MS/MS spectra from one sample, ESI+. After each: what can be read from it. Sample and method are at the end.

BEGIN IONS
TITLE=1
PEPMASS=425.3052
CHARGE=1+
425.306 100 C28H41O3+ (precursor)
407.295 27 C28H39O2+ (loss of H2O)
81.070 10 C6H9+
389.282 6
95.086 4 C7H11+
267.175 4 C19H23O+
105.070 4 C8H9+
155.086 3 C12H11+
111.081 3 C7H11O+
157.102 3 C12H13+
79.054 3 C6H7+
93.070 3 C7H9+
377.286 2
133.101 2 C10H13+
67.054 2 C5H7+
119.086 2 C9H11+
161.097 2 C11H13O+
69.070 2 C5H9+
55.055 2 C4H7+
147.117 2 C11H15+
131.086 2 C10H11+
351.742 2
361.326 2
58.913 2
57.070 2 C4H9+
108.931 2
END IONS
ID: The ion is C28H41O3+. Likely class: Steroids and steroid derivatives. Eluted at 16.9 min.

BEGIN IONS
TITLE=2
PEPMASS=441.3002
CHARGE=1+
441.302 100 C28H41O4+ (precursor)
423.290 62 C28H39O3+ (loss of H2O)
405.279 47 C28H37O2+ (loss of 2 H2O)
81.070 21 C6H9+
281.153 10
347.237 10 C25H31O+ (loss of C3H10O3)
67.055 10 C5H7+
123.117 8 C9H15+
393.277 8
95.086 8 C7H11+
93.070 7 C7H9+
335.203 6
290.134 6
79.054 6 C6H7+
189.091 6 C12H13O2+
171.081 6 C12H11O+
181.200 5
213.069 5
111.081 5 C7H11O+
169.102 5 C13H13+
299.165 5 C19H23O3+
53.925 5
75.930 4
END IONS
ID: The ion is C28H41O4+. Eluted at 17.0 min.

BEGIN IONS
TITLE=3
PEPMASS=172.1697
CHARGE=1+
172.170 100 C10H22NO+ (precursor)
60.045 25 C2H6NO+
116.107 12 C6H14NO+ (loss of C4H8)
130.159 10 C8H20N+ (loss of C2H2O)
END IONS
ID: C10H22NO+; most likely C10H21NO as [M+H]+. No structure assigned. Likely class: Carboxylic acids and derivatives. Eluted at 17.1 min.
Ranked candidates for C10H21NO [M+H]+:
- 13% N,N-Dibutylacetamide, CCCCN(CCCC)C(C)=O
- 87% other

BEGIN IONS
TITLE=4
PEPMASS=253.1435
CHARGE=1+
253.144 100 C14H21O4+ (precursor)
235.134 95 C14H19O3+ (loss of H2O)
193.123 58 C12H17O2+ (loss of C2H4O2)
217.123 53 C14H17O2+ (loss of 2 H2O)
135.080 41 C9H11O+
147.080 20 C10H11O+
119.086 19 C9H11+
189.128 10 C13H17O+ (loss of CH2O2 + H2O)
105.070 8 C8H9+
207.138 8 C13H19O2+ (loss of CH2O2)
193.087 8 C11H13O3+ (loss of C3H8O)
163.076 7 C10H11O2+ (loss of C4H10O2)
175.112 7 C12H15O+ (loss of C2H6O3)
195.101 6
107.086 6 C8H11+
147.117 6 C11H15+
133.102 6 C10H13+
55.055 6 C4H7+
197.925 6
137.060 5 C8H9O2+
173.129 5
88.895 5
55.018 4 C3H3O+
62.949 4
END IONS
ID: C14H21O4+; most likely C14H20O4 as [M+H]+. No structure assigned. Eluted at 17.2 min.

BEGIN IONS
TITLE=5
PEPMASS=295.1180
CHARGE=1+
133.065 100 C9H9O+
105.070 16 C8H9+
295.117 5 C15H19O6+ (precursor)
127.039 3
97.029 3
79.054 3
99.044 3
229.292 2
83.879 2
END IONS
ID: The ion is C15H19O6+. Eluted at 17.5 min.

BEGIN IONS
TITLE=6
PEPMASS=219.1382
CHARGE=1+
219.138 100 C14H19O2+ (precursor)
201.128 52 C14H17O+ (loss of H2O)
145.102 17 C11H13+ (loss of C3H6O2)
117.070 7 C9H9+
173.133 7 C13H17+ (loss of CH2O2)
119.086 6 C9H11+
131.086 5 C10H11+ (loss of C4H8O2)
91.054 5 C7H7+
69.893 4
END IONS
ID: The ion is C14H19O2+. Eluted at 17.6 min.

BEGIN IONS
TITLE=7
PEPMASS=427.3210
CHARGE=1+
427.323 100 C28H43O3+ (precursor)
409.311 89 C28H41O2+ (loss of H2O)
81.070 22 C6H9+
391.300 10 C28H39O+ (loss of 2 H2O)
95.086 9 C7H11+
123.117 9 C9H15+
267.751 5
195.115 5
121.101 4 C9H13+
352.007 4
55.055 4 C4H7+
69.070 4 C5H9+
END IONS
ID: The ion is C28H43O3+. Eluted at 18.1 min.

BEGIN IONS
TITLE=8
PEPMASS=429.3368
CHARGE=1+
411.327 100 C28H43O2+ (loss of H2O)
429.339 34 C28H45O3+ (precursor)
287.201 10 C19H27O2+
159.080 7 C11H11O+
173.097 4 C12H13O+
81.070 4
55.055 4
175.112 4
145.101 3
393.316 3
83.086 3
201.127 3
341.244 3
105.070 3
95.085 2
158.107 2
147.117 2
266.723 2
69.070 2
352.115 2
215.143 2
226.026 2
109.987 2
185.135 2
77.967 2
79.054 2
93.070 2
61.050 2
END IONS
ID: The ion is C28H45O3+. Eluted at 18.2 min.

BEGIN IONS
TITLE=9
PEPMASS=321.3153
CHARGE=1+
321.316 100 C22H41O+ (precursor)
55.055 13 C4H7+
69.070 12 C5H9+
303.305 12 C22H39+ (loss of H2O)
95.086 8 C7H11+
97.101 8 C7H13+
81.070 8 C6H9+
109.101 6 C8H13+
67.055 6 C5H7+
83.086 3 C6H11+
105.070 2 C8H9+
111.117 2 C8H15+
93.070 2 C7H9+
157.800 2
161.095 2
57.070 2 C4H9+
233.132 2
121.102 2 C9H13+
119.085 2 C9H11+
91.054 2 C7H7+
146.109 2
220.876 1
123.117 1 C9H15+
205.102 1
56.973 1
END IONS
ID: The ion is C22H41O+. Likely class: Fatty Acyls. Eluted at 18.2 min.

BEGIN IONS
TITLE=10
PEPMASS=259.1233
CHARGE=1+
259.124 100 C18H15N2+ (precursor)
167.073 77 C12H9N+•
166.065 8 C12H8N+ (loss of C6H7N)
229.102 3
244.125 3
181.076 2
185.132 2
118.986 2
59.890 2
53.924 2
END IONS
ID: C18H15N2+; most likely C18H14N2 as [M+H]+. No structure assigned. Likely class: Indoles and derivatives. Eluted at 18.3 min.
Ranked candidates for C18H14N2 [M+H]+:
- 39% N-phenylcarbazol-9-amine, c1ccc(Nn2c3ccccc3c3ccccc32)cc1
- 61% other

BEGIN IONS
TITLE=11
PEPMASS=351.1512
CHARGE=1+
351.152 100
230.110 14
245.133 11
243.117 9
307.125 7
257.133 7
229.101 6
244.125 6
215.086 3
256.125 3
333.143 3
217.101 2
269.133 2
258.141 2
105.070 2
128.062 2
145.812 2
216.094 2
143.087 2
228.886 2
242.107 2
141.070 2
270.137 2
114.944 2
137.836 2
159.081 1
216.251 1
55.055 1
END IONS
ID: Level 4: C22H24O2P+. Eluted at 18.5 min.

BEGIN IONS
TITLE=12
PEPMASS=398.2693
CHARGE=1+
349.216 100 C24H29O2+ (loss of CH7NO)
398.272 18 C25H36NO3+ (precursor)
119.086 14 C9H11+
105.070 5 C8H9+
161.097 4
115.850 4
157.101 3
87.979 3
70.977 3
END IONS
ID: The ion is C25H36NO3+. Eluted at 18.7 min.

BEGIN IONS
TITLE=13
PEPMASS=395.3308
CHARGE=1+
395.331 100 C28H43O+ (precursor)
69.070 67 C5H9+
377.321 22 C28H41+ (loss of H2O)
125.132 14 C9H17+
83.086 14 C6H11+
311.236 7
57.070 7 C4H9+
251.180 7 C19H23+
269.191 7 C19H25O+
81.070 6 C6H9+
55.055 5 C4H7+
67.054 5 C5H7+
271.205 4
157.101 4 C12H13+
95.086 3 C7H11+
185.133 3 C14H17+
355.217 3
81.977 3
59.999 3
END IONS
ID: The ion is C28H43O+. Likely class: Steroids and steroid derivatives. Eluted at 20.5 min.

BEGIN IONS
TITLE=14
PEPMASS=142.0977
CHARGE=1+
100.051 100 C3H6N3O+ (loss of C3H6)
100.087 87 C4H10N3+ (loss of C2H2O)
142.098 38 C6H12N3O+ (precursor)
59.061 35 C2H7N2+ (loss of C4H5NO)
83.061 24 C4H7N2+ (loss of C2H5NO)
60.045 17 C2H6NO+ (loss of C4H6N2)
56.050 17 C3H6N+ (loss of C3H6N2O)
101.071 15 C4H9N2O+ (loss of C2H3N)
101.035 15
57.045 14 C2H5N2+ (loss of C4H7NO)
112.087 14 C5H10N3+ (loss of CH2O)
83.024 13 C3H3N2O+ (loss of C3H9N)
85.040 12 C3H5N2O+ (loss of C3H7N)
118.967 12
84.081 11 C5H10N+ (loss of CH2N2O)
99.056 10 C4H7N2O+ (loss of C2H5N)
70.065 6 C4H8N+ (loss of C2H4N2O)
98.071 6 C4H8N3+ (loss of C2H4O)
125.108 5
125.071 5 C6H9N2O+ (loss of NH3)
97.076 5 C5H9N2+ (loss of CH3NO)
58.066 5 C3H8N+ (loss of C3H4N2O)
85.076 5 C4H9N2+ (loss of C2H3NO)
99.092 5 C5H11N2+ (loss of HNCO)
72.081 4 C4H10N+ (loss of C2H2N2O)
84.045 4
55.055 4
124.087 4
END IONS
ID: The ion is C6H12N3O+. Eluted at 21.0 min.

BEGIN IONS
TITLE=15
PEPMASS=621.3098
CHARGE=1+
621.312 100 C33H51O7P2+ (precursor)
509.186 45 C25H35O7P2+
565.249 31 C29H43O7P2+ (loss of C4H8)
57.070 21 C4H9+
223.053 16 C11H12O3P+
335.178 14 C19H28O3P+
147.117 7 C11H15+
453.124 7 C21H27O7P2+
147.021 6 C5H8O3P+
271.206 6 C19H27O+
279.114 5 C15H20O3P+
141.070 5 C11H9+
159.081 3 C11H11O+
215.142 2
83.049 2 C5H7O+
175.016 2
91.054 2
588.751 1
241.194 1
540.260 1
241.063 1
128.062 1
187.030 1
55.055 1
77.070 1
59.897 1
END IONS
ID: C33H51O7P2+; most likely C33H50O7P2 as [M+H]+. No structure assigned. Eluted at 21.9 min.
Ranked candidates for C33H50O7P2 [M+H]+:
- 30% CC(C)(C)c1ccc(OP2OCC3(CO2)COP(=O)(Oc2ccc(C(C)(C)C)cc2C(C)(C)C)OC3)c(C(C)(C)C)c1
- 3% CC(C)(C)c1ccc(OP2(=O)OCC3(CO2)COP(=O)(c2ccc(C(C)(C)C)cc2C(C)(C)C)OC3)c(C(C)(C)C)c1 (in silico)
- 67% other

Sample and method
Organism: Camellia sinensis
Mass spectrometer: Thermo Q-Exactive Focus
Study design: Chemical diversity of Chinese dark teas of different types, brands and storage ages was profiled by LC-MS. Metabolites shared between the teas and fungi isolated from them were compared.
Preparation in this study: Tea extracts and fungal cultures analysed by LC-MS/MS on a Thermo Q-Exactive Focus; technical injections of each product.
Material: dark tea leaves
Dataset: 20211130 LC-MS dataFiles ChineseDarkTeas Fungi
Keywords: Chinese dark teas, fungi
